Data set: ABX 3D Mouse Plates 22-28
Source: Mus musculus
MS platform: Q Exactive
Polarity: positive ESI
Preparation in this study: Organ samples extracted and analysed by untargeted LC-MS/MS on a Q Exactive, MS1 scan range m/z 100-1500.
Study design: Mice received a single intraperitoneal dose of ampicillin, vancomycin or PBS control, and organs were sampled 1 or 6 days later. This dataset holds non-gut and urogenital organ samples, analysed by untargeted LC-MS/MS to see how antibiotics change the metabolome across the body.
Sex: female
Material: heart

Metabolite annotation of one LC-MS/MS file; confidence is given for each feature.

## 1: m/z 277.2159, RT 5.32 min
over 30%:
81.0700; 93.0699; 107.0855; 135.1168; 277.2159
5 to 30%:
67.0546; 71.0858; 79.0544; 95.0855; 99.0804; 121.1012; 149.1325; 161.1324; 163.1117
Assigned ions: 135.1168 C10H15+, 107.0855 C8H11+, 93.0699 C7H9+. Ion formula C18H29O2+; adduct and structure open. (p = 1.00)

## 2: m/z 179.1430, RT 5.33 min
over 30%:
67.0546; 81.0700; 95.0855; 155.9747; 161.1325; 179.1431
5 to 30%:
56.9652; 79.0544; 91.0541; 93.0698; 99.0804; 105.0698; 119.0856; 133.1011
Fragment formulas: 161.1325 C12H17+, 95.0855 C7H11+, 81.0700 C6H9+. Ion formula C12H19O+; adduct and structure open. (p = 1.00)

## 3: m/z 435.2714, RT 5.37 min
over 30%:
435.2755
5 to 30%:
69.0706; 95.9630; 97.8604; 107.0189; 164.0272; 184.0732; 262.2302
Not annotated.

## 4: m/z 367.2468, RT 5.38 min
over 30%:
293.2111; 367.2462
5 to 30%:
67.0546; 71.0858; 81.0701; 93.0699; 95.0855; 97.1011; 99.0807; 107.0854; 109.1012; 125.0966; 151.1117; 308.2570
Main product ions: 293.2111 C18H29O3+, 99.0807 C6H11O+, 71.0858 C5H11+. Ion formula C21H35O5+; adduct and structure open. (p = 0.96)

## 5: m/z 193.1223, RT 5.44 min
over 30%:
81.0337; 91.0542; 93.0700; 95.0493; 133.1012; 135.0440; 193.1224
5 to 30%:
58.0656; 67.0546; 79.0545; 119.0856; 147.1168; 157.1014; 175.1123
Fragment formulas: 135.0440 C8H7O2+, 81.0337 C5H5O+. Ion formula C12H17O2+; adduct and structure open. (p = 0.98).
Ranked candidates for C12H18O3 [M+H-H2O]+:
  2-furan-octanoic acid, O=C(O)CCCCCCCc1ccco1, p=0.36
  Jasmonic acid, CCC=CCC1C(=O)CCC1CC(=O)O, p=0.05
  not listed, p=0.59

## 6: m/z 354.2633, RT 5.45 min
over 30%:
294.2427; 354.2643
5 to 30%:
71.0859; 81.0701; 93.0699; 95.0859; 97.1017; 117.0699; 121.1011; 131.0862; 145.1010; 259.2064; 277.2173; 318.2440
Peaks explained: 294.2427 C18H32NO2+, 277.2173 C18H29O2+, 145.1010 C11H13+, 93.0699 C7H9+, 81.0701 C6H9+, 71.0859 C5H11+. Ion formula C20H36NO4+; adduct and structure open. (p = 0.99)

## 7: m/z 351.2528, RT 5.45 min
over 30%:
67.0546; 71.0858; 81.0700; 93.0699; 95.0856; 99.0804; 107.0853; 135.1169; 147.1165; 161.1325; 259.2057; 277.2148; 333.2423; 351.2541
Main product ions: 333.2423 C21H33O3+, 67.0546 C5H7+. Ion formula C21H35O4+; adduct and structure open. (p = 1.00)

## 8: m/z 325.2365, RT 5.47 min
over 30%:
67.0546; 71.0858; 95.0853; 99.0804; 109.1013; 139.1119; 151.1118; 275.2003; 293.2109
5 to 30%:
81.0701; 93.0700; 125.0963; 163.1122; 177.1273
Assigned ions: 293.2109 C18H29O3+, 71.0858 C5H11+. Ion formula C19H33O4+; adduct and structure open. (p = 0.99)

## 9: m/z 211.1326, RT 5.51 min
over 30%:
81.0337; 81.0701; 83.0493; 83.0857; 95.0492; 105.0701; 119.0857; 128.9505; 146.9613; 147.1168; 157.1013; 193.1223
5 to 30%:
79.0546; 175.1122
Main product ions: 83.0857 C6H11+, 81.0337 C5H5O+. Likely formula C12H18O3 ([M+H]+, ion C12H19O3+). (p = 0.93).
Ranked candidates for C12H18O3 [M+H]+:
  2-furan-octanoic acid, O=C(O)CCCCCCCc1ccco1, p=0.38
  not listed, p=0.62

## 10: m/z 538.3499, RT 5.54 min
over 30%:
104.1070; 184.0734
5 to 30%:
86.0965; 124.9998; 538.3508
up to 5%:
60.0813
Assigned ions: 184.0734 C5H15NO4P+, 104.1070 C5H14NO+, 86.0965 C5H12N+. Lipid LPC 18:1;O (C26H52NO8P, [M+H]+); chains and positions are not fixed. (p = 0.91)

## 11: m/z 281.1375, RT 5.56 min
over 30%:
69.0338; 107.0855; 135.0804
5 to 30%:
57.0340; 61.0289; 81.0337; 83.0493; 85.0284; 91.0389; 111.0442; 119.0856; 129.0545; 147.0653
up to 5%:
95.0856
Fragment formulas: 135.0804 C9H11O+, 107.0855 C8H11+, 85.0284 C4H5O2+, 83.0493 C5H7O+, 69.0338 C4H5O+, 57.0340 C3H5O+. Ion formula C15H21O5+; adduct and structure open. (p = 1.00).
Ranked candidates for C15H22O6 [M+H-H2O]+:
  Cc1ccc(C2OC(CO)C(O)C(C(O)CO)O2)cc1C, p=0.27
  Cc1ccc(C2OCC(O)C(C(O)C(O)CO)O2)cc1C, p=0.09
  Cc1ccc(C2OCC(O)C(C(O)C(O)CO)O2)c(C)c1, p=0.07
  not listed, p=0.57

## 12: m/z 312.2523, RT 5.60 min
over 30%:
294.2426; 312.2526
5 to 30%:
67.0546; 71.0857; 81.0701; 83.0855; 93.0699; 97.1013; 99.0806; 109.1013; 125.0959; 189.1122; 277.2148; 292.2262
Fragment formulas: 294.2426 C18H32NO2+, 125.0959 C8H13O+. Best formula C18H33NO3 as [M+H]+; not identified further.

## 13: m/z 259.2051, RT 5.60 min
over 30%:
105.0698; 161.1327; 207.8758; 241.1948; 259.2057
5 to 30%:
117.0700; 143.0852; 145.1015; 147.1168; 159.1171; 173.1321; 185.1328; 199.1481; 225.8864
Peaks explained: 241.1948 C18H25+, 161.1327 C12H17+, 147.1168 C11H15+, 105.0698 C8H9+. Ion formula C18H27O+; adduct and structure open. (p = 1.00)

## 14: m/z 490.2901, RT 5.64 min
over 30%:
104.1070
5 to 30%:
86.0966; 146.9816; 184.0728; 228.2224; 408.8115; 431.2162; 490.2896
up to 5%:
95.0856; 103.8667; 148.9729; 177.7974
Neutral losses: C3H9N (trimethylamine) to 431.2162. Characteristic ions: 104.1070 choline. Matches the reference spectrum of LPC 14:0: C22H46NO7P, ion [M+Na]+. Belongs to lysophosphatidylcholine.

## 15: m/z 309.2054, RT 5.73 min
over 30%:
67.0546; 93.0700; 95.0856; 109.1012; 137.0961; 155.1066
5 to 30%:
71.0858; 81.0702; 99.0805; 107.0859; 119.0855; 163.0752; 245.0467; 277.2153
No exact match. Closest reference: FA 18:3;O ([M+H]+ 295.2268), shifted by +13.9793 (+O -H2). (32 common, 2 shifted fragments) That gives C18H28O4 ([M+H]+). The link is tentative.

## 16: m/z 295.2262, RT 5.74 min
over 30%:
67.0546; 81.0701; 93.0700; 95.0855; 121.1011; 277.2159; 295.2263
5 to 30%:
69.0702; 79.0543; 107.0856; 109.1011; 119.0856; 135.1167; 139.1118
Fragment formulas: 277.2159 C18H29O2+, 93.0700 C7H9+, 81.0701 C6H9+. Ion formula C18H31O3+; adduct and structure open. (p = 1.00)

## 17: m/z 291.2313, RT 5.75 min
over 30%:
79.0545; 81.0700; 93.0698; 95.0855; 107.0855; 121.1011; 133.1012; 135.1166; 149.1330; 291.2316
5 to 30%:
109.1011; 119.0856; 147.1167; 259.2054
Assigned ions: 135.1166 C10H15+, 121.1011 C9H13+, 107.0855 C8H11+, 95.0855 C7H11+, 93.0698 C7H9+, 81.0700 C6H9+. Ion formula C19H31O2+; adduct and structure open. Class: Fatty Acyls. (p = 1.00)

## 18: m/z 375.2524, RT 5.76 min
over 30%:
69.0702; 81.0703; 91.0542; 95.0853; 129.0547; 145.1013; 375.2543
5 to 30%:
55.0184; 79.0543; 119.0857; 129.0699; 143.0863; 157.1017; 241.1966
Fragment formulas: 145.1013 C11H13+, 129.0547 C6H9O3+, 95.0853 C7H11+, 91.0542 C7H7+, 81.0703 C6H9+, 69.0702 C5H9+. Ion formula C23H35O4+; adduct and structure open. (p = 1.00)

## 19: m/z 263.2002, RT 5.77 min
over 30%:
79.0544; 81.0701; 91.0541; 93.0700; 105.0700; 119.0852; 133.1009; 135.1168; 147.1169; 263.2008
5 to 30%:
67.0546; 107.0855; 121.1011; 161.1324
Fragments: 133.1009 C10H13+, 93.0700 C7H9+. Ion formula C17H27O2+; adduct and structure open. (p = 1.00)

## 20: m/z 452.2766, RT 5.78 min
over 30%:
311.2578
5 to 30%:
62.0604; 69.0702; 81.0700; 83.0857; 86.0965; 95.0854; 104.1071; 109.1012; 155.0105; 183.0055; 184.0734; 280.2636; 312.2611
Ion formula C21H43NO7P+; adduct and structure open. Class: Glycerophospholipids. (p = 1.00)
